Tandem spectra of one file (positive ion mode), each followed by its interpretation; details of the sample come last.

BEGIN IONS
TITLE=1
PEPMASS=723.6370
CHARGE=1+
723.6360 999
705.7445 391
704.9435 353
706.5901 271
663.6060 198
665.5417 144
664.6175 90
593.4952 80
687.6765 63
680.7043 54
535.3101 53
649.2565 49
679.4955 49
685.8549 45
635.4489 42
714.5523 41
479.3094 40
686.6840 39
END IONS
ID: Unassigned. It comes off at 1533 s.

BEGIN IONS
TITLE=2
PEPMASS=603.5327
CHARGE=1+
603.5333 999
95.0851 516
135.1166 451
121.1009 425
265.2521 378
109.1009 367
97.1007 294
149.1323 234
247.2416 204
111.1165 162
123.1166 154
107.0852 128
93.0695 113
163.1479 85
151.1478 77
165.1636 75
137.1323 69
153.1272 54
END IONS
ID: Ion C39H71O4+, likely [M+H-H2O]+ of C39H72O5; structure open. Likely class: Glycerolipids. It comes off at 1406 s.
Peaks:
- 93.0695 C7H9+
- 95.0851 C7H11+
- 97.1007 C7H13+
- 107.0852 C8H11+
- 109.1009 C8H13+
- 111.1165 C8H15+
- 121.1009 C9H13+
- 123.1166 C9H15+
- 135.1166 C10H15+
- 137.1323 C10H17+
- 149.1323 C11H17+
- 151.1478 C11H19+
- 153.1272 C10H17O+
- 163.1479 C12H19+
- 165.1636 C12H21+
- 247.2416 C18H31+
- 265.2521 C18H33O+
- 603.5333 C39H71O4+ (precursor)

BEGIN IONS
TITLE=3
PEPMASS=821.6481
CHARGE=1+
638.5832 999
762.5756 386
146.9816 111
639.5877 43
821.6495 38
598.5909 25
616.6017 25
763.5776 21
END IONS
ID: Ion C46H91N2NaO6P+, likely [M+Na]+ of C46H91N2O6P; structure open. Likely class: Sphingolipids. It comes off at 1373 s.
Peaks:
- 146.9816 C2H5NaO4P+
- 762.5756 C43H82NNaO6P+ (C3H9N lost)
- 821.6495 C46H91N2NaO6P+ (precursor)

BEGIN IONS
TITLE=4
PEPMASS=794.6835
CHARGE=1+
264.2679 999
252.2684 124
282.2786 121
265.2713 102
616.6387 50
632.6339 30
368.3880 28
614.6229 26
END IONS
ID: Ion C48H92NO7+, likely [M+H-H2O]+ of C48H93NO8; structure open. Likely class: Sphingolipids. It comes off at 1467 s.
Peaks:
- 252.2684 C17H34N+
- 264.2679 C18H34N+
- 282.2786 C18H36NO+
- 616.6387 C42H82NO+ (C6H10O6 lost)

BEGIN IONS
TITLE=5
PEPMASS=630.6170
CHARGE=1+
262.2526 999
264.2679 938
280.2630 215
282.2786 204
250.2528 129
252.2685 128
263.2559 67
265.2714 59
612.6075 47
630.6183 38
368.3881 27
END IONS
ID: Fragments are those of a ceramide. Mass fits Cer 42:2;O2, C42H81NO3, as [M+H-H2O]+. It comes off at 1476 s.
Peaks:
- 250.2528 C17H32N+
- 252.2685 C17H34N+
- 262.2526 C18H32N+
- 264.2679 C18H34N+
- 280.2630 C18H34NO+
- 282.2786 C18H36NO+
- 612.6075 C42H78NO+ (H2O lost)
- 630.6183 C42H80NO2+ (precursor)

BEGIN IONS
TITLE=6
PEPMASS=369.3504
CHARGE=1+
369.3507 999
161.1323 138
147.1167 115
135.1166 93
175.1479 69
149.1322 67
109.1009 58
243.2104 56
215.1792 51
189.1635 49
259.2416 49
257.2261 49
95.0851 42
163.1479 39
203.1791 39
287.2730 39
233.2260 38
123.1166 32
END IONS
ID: Ion formula C27H45+; adduct and structure open. Likely class: Steroids and steroid derivatives. It comes off at 1531 s.
Peaks:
- 95.0851 C7H11+
- 109.1009 C8H13+
- 123.1166 C9H15+
- 135.1166 C10H15+
- 147.1167 C11H15+
- 149.1322 C11H17+
- 161.1323 C12H17+
- 163.1479 C12H19+
- 175.1479 C13H19+ (C14H26 lost)
- 189.1635 C14H21+ (C13H24 lost)
- 203.1791 C15H23+ (C12H22 lost)
- 215.1792 C16H23+ (C11H22 lost)
- 233.2260 C17H29+ (C10H16 lost)
- 243.2104 C18H27+ (C9H18 lost)
- 257.2261 C19H29+ (C8H16 lost)
- 259.2416 C19H31+ (C8H14 lost)
- 287.2730 C21H35+ (C6H10 lost)
- 369.3507 C27H45+ (precursor)

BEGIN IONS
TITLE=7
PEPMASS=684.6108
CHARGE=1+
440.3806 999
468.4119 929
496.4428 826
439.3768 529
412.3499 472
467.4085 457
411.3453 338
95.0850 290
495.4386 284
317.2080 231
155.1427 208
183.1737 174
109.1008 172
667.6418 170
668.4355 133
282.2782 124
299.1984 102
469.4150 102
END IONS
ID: [M+NH4]+ of TG 38:0, C41H78O6 (rule-based lipid annotation). Sum composition; the individual chains are not resolved. It comes off at 1515 s.
Peaks:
- 95.0850 C7H11+
- 109.1008 C8H13+
- 155.1427 C10H19O+
- 183.1737 C12H23O+
- 282.2782 C18H36NO+
- 411.3453 C25H47O4+
- 439.3768 C27H51O4+
- 467.4085 C29H55O4+
- 495.4386 C31H59O4+ (C10H23NO2 lost)

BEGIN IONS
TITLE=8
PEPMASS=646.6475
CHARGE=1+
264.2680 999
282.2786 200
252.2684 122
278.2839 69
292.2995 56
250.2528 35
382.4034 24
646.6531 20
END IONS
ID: Head-group and chain ions give ceramide: Cer 18:1;O2/25:0, C43H85NO3, [M+H-H2O]+. Double-bond positions are not determined. It comes off at 1547 s.
Peaks:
- 252.2684 C17H34N+
- 264.2680 C18H34N+
- 278.2839 C19H36N+
- 282.2786 C18H36NO+
- 292.2995 C20H38N+
- 646.6531 C43H84NO2+ (precursor)

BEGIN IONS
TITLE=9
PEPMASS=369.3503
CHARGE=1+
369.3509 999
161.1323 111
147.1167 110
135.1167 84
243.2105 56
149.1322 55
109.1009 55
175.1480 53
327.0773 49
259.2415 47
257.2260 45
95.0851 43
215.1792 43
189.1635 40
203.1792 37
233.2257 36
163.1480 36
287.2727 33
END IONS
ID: Ion formula C27H45+; adduct and structure open. Likely class: Steroids and steroid derivatives. It comes off at 1542 s.
Peaks:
- 95.0851 C7H11+
- 109.1009 C8H13+
- 135.1167 C10H15+
- 147.1167 C11H15+
- 149.1322 C11H17+
- 161.1323 C12H17+
- 163.1480 C12H19+
- 175.1480 C13H19+ (C14H26 lost)
- 189.1635 C14H21+ (C13H24 lost)
- 203.1792 C15H23+ (C12H22 lost)
- 215.1792 C16H23+ (C11H22 lost)
- 233.2257 C17H29+ (C10H16 lost)
- 243.2105 C18H27+ (C9H18 lost)
- 257.2260 C19H29+ (C8H16 lost)
- 259.2415 C19H31+ (C8H14 lost)
- 287.2727 C21H35+ (C6H10 lost)
- 369.3509 C27H45+ (precursor)

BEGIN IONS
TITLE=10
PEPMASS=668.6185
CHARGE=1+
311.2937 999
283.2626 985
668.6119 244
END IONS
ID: Tentative composition C41H82NO5+. It comes off at 1422 s.
Peaks:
- 283.2626 C18H35O2+
- 311.2937 C20H39O2+
- 668.6119 C41H82NO5+ (precursor)

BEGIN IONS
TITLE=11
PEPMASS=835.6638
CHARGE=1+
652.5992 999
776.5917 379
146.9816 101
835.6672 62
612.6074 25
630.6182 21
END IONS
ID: [M+Na]+ of SM 42:2;O2, C47H93N2O6P. It comes off at 1410 s.
Peaks:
- 146.9816 C2H5NaO4P+
- 776.5917 C44H84NNaO6P+ (C3H9N lost)
- 835.6672 C47H93N2NaO6P+ (precursor)

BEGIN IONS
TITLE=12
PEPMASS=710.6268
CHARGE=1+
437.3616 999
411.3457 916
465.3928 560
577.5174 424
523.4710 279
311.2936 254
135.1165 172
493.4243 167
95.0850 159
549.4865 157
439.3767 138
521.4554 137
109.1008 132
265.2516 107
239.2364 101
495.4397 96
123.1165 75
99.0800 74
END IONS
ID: Lipid: TG 40:1 (C43H80O6, [M+NH4]+). Only the total of carbons and double bonds is known. It comes off at 1528 s.
Peaks:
- 95.0850 C7H11+
- 99.0800 C6H11O+
- 109.1008 C8H13+
- 123.1165 C9H15+
- 135.1165 C10H15+
- 239.2364 C16H31O+
- 265.2516 C18H33O+
- 311.2936 C20H39O2+
- 411.3457 C25H47O4+
- 437.3616 C27H49O4+
- 439.3767 C27H51O4+
- 465.3928 C29H53O4+
- 493.4243 C31H57O4+
- 495.4397 C31H59O4+
- 521.4554 C33H61O4+ (C10H23NO2 lost)
- 523.4710 C33H63O4+ (C10H21NO2 lost)
- 549.4865 C35H65O4+ (C8H19NO2 lost)
- 577.5174 C37H69O4+ (C6H15NO2 lost)

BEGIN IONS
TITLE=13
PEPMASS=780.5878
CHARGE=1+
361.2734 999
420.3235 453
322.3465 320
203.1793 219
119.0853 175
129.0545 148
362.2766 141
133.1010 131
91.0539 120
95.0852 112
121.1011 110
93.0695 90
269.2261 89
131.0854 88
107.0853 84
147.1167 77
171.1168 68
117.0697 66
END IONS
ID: Ion formula C45H83NO7P+; adduct and structure open. Likely class: Glycerophospholipids. It comes off at 1386 s.
Peaks:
- 91.0539 C7H7+
- 93.0695 C7H9+
- 95.0852 C7H11+
- 107.0853 C8H11+
- 117.0697 C9H9+
- 119.0853 C9H11+
- 121.1011 C9H13+
- 129.0545 C6H9O3+
- 131.0854 C10H11+
- 133.1010 C10H13+
- 147.1167 C11H15+
- 171.1168 C13H15+
- 203.1793 C15H23+
- 269.2261 C20H29+
- 322.3465 C22H44N+
- 361.2734 C23H37O3+

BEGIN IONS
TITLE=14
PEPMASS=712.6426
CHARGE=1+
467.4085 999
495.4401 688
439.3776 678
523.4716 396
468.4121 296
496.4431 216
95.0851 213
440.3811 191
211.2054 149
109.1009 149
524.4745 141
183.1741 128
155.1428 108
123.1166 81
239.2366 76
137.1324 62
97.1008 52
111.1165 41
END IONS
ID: [M+NH4]+ of TG 40:0, C43H82O6 (rule-based lipid annotation). It comes off at 1558 s.
Peaks:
- 95.0851 C7H11+
- 97.1008 C7H13+
- 109.1009 C8H13+
- 111.1165 C8H15+
- 123.1166 C9H15+
- 137.1324 C10H17+
- 155.1428 C10H19O+
- 183.1741 C12H23O+
- 211.2054 C14H27O+
- 239.2366 C16H31O+
- 439.3776 C27H51O4+
- 467.4085 C29H55O4+
- 495.4401 C31H59O4+
- 523.4716 C33H63O4+ (C10H23NO2 lost)

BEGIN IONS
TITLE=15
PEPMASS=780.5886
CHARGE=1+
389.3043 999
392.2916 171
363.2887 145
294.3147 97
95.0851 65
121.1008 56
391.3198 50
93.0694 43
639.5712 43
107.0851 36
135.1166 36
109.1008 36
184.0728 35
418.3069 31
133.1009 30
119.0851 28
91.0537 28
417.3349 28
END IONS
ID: Ion formula C45H83NO7P+; adduct and structure open. Likely class: Glycerophospholipids. It comes off at 1358 s.
Peaks:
- 93.0694 C7H9+
- 95.0851 C7H11+
- 121.1008 C9H13+
- 294.3147 C20H40N+
- 363.2887 C23H39O3+
- 389.3043 C25H41O3+
- 391.3198 C25H43O3+
- 392.2916 C20H43NO4P+
- 639.5712 C43H75O3+ (C2H8NO4P lost)

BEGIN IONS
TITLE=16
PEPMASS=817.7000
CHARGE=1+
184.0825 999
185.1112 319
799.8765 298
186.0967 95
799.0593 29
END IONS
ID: Not annotated. It comes off at 1454 s.

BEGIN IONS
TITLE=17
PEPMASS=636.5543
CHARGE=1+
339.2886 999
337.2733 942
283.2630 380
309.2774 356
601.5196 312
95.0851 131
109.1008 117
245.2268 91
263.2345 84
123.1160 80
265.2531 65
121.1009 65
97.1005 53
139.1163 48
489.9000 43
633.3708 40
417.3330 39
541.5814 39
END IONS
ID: [M+NH4]+ of DG 18:1_18:2, C39H70O5 (rule-based lipid annotation). It comes off at 1351 s.
Peaks:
- 95.0851 C7H11+
- 97.1005 C7H13+
- 109.1008 C8H13+
- 121.1009 C9H13+
- 123.1160 C9H15+
- 283.2630 C18H35O2+
- 309.2774 C20H37O2+
- 337.2733 C21H37O3+
- 339.2886 C21H39O3+
- 601.5196 C39H69O4+ (H2O + NH3 lost)

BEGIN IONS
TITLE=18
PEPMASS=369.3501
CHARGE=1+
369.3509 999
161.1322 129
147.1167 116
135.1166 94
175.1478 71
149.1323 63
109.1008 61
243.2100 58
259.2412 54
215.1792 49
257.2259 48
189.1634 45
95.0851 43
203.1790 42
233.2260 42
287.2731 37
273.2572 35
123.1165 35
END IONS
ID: Ion formula C27H45+; adduct and structure open. Likely class: Steroids and steroid derivatives. It comes off at 1550 s.
Peaks:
- 95.0851 C7H11+
- 109.1008 C8H13+
- 123.1165 C9H15+
- 135.1166 C10H15+
- 147.1167 C11H15+
- 149.1323 C11H17+
- 161.1322 C12H17+
- 175.1478 C13H19+ (C14H26 lost)
- 189.1634 C14H21+ (C13H24 lost)
- 203.1790 C15H23+ (C12H22 lost)
- 215.1792 C16H23+ (C11H22 lost)
- 233.2260 C17H29+ (C10H16 lost)
- 243.2100 C18H27+ (C9H18 lost)
- 257.2259 C19H29+ (C8H16 lost)
- 259.2412 C19H31+ (C8H14 lost)
- 273.2572 C20H33+ (C7H12 lost)
- 287.2731 C21H35+ (C6H10 lost)
- 369.3509 C27H45+ (precursor)

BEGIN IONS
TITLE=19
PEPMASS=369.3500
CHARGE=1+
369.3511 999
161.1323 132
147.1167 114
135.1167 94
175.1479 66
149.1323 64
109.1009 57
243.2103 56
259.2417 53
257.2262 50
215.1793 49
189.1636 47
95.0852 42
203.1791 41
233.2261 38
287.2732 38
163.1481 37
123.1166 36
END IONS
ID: Ion formula C27H45+; adduct and structure open. Likely class: Steroids and steroid derivatives. It comes off at 1522 s.
Peaks:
- 95.0852 C7H11+
- 109.1009 C8H13+
- 123.1166 C9H15+
- 135.1167 C10H15+
- 147.1167 C11H15+
- 149.1323 C11H17+
- 161.1323 C12H17+
- 163.1481 C12H19+
- 175.1479 C13H19+ (C14H26 lost)
- 189.1636 C14H21+ (C13H24 lost)
- 203.1791 C15H23+ (C12H22 lost)
- 215.1793 C16H23+ (C11H22 lost)
- 233.2261 C17H29+ (C10H16 lost)
- 243.2103 C18H27+ (C9H18 lost)
- 257.2262 C19H29+ (C8H16 lost)
- 259.2417 C19H31+ (C8H14 lost)
- 287.2732 C21H35+ (C6H10 lost)
- 369.3511 C27H45+ (precursor)

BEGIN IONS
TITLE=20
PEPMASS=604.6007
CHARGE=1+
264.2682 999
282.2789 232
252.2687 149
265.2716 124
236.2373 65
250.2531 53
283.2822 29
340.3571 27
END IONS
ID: ceramide; Cer 18:1;O2/22:0; C40H79NO3; [M+H-H2O]+. It comes off at 1471 s.
Peaks:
- 236.2373 C16H30N+
- 250.2531 C17H32N+
- 252.2687 C17H34N+
- 264.2682 C18H34N+
- 282.2789 C18H36NO+

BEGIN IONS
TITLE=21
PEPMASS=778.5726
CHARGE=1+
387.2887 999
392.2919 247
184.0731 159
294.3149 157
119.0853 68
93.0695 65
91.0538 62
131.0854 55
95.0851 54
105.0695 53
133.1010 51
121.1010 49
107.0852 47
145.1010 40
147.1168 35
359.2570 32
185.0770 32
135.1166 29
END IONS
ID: Ion formula C45H81NO7P+; adduct and structure open. Likely class: Glycerophospholipids. It comes off at 1346 s.
Peaks:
- 91.0538 C7H7+
- 93.0695 C7H9+
- 95.0851 C7H11+
- 105.0695 C8H9+
- 107.0852 C8H11+
- 119.0853 C9H11+
- 121.1010 C9H13+
- 131.0854 C10H11+
- 133.1010 C10H13+
- 145.1010 C11H13+
- 184.0731 C5H15NO4P+
- 294.3149 C20H40N+
- 387.2887 C25H39O3+
- 392.2919 C20H43NO4P+

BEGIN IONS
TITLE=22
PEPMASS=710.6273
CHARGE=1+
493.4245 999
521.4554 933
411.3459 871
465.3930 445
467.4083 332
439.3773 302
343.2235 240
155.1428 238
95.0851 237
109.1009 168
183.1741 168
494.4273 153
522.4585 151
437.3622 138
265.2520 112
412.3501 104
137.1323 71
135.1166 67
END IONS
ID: Lipid: TG 40:1 (C43H80O6, [M+NH4]+). It comes off at 1517 s.
Peaks:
- 95.0851 C7H11+
- 109.1009 C8H13+
- 135.1166 C10H15+
- 137.1323 C10H17+
- 155.1428 C10H19O+
- 183.1741 C12H23O+
- 265.2520 C18H33O+
- 411.3459 C25H47O4+
- 437.3622 C27H49O4+
- 439.3773 C27H51O4+
- 465.3930 C29H53O4+
- 467.4083 C29H55O4+
- 493.4245 C31H57O4+
- 521.4554 C33H61O4+ (C10H23NO2 lost)

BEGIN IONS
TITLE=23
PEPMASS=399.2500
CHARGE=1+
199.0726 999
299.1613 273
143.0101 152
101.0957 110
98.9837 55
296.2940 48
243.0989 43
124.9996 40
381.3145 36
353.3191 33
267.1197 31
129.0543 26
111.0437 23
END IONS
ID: C18H39O7P, [M+H]+: Tri(butoxyethyl)phosphate or an isomer (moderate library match). CCCCOCCOP(=O)(OCCOCCCC)OCCOCCCC. It comes off at 1548 s.
Peaks:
- 98.9837 H4O4P+
- 101.0957 C6H13O+
- 124.9996 C2H6O4P+
- 143.0101 C2H8O5P+
- 199.0726 C6H16O5P+
- 243.0989 C8H20O6P+ (C10H20O lost)
- 299.1613 C12H28O6P+ (C6H12O lost)

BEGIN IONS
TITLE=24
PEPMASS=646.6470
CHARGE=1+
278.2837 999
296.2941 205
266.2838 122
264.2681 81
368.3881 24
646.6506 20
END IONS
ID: Ion formula C43H84NO2+; adduct and structure open. It comes off at 1534 s.
Peaks:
- 264.2681 C18H34N+
- 266.2838 C18H36N+
- 278.2837 C19H36N+
- 296.2941 C19H38NO+
- 646.6506 C43H84NO2+ (precursor)

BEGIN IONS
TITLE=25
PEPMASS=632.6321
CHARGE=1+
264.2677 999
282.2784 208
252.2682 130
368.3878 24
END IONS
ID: Cer 18:1;O2/24:0, C42H83NO3, [M+H-H2O]+; ceramide by its class-specific fragments. It comes off at 1524 s.
Peaks:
- 252.2682 C17H34N+
- 264.2677 C18H34N+
- 282.2784 C18H36NO+

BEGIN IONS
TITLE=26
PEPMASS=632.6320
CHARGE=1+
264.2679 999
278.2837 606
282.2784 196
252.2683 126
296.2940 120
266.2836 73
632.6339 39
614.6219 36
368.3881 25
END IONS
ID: Fragments are those of a ceramide. Mass fits Cer 42:1;O2, C42H83NO3, as [M+H-H2O]+. It comes off at 1513 s.
Peaks:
- 252.2683 C17H34N+
- 264.2679 C18H34N+
- 266.2836 C18H36N+
- 278.2837 C19H36N+
- 282.2784 C18H36NO+
- 296.2940 C19H38NO+
- 632.6339 C42H82NO2+ (precursor)

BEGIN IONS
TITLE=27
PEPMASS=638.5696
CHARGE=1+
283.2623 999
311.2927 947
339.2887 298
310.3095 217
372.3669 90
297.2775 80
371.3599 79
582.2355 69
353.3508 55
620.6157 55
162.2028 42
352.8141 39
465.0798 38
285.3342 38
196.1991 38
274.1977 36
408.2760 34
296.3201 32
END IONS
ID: Ion formula C39H76NO5+; adduct and structure open. It comes off at 1407 s.
Peaks:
- 283.2623 C18H35O2+
- 297.2775 C19H37O2+
- 310.3095 C20H40NO+
- 311.2927 C20H39O2+
- 339.2887 C21H39O3+

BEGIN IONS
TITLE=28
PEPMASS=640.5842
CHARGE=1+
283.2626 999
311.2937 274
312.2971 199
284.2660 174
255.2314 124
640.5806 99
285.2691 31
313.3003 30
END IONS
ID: Tentative composition C39H78NO5+. It comes off at 1461 s.
Peaks:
- 255.2314 C16H31O2+
- 283.2626 C18H35O2+
- 311.2937 C20H39O2+
- 640.5806 C39H78NO5+ (precursor)

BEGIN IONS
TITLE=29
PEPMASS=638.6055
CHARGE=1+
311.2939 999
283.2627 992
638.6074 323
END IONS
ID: Ion formula C40H80NO4+; adduct and structure open. It comes off at 1423 s.
Peaks:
- 283.2627 C18H35O2+
- 311.2939 C20H39O2+
- 638.6074 C40H80NO4+ (precursor)

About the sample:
Sample origin: Homo sapiens
Acquired on: LTQ Velos ETD
Study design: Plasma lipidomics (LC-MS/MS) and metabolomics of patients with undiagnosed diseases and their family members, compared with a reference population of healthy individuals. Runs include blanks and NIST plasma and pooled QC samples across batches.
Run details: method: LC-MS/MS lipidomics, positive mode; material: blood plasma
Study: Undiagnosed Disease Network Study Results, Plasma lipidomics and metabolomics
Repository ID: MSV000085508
